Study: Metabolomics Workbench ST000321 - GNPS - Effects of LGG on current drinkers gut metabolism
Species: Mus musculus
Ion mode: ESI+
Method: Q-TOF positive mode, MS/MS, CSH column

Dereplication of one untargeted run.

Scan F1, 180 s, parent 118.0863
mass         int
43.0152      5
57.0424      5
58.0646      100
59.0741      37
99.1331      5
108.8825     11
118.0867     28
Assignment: The ion is C5H12NO2+. Class: Carboxylic acids and derivatives.
Fragment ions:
- 118.0867: C5H12NO2+ (precursor)
- 58.0646: C3H8N+

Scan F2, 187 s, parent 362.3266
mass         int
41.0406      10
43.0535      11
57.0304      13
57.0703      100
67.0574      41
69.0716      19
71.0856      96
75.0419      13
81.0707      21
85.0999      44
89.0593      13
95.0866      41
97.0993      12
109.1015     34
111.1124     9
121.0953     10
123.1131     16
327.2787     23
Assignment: The ion is C20H44NO4+. This ion alone may not settle the call.
Fragment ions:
- 109.1015: C8H13+
- 85.0999: C6H13+
- 71.0856: C5H11+
- 57.0703: C4H9+
- 43.0535: C3H7+

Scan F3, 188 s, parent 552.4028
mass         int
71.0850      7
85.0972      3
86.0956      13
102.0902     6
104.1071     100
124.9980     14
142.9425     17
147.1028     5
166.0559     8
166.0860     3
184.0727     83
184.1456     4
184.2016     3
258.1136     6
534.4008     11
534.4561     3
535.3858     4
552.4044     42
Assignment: lysophosphatidylcholine; LPC 20:0; C28H58NO7P; [M+H]+.
Fragment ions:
- 552.4044: C28H59NO7P+ (precursor)
- 184.0727: C5H15NO4P+
- 104.1071: C5H14NO+
- 102.0902: C5H12NO+
- 86.0956: C5H12N+
- 71.0850: C5H11+
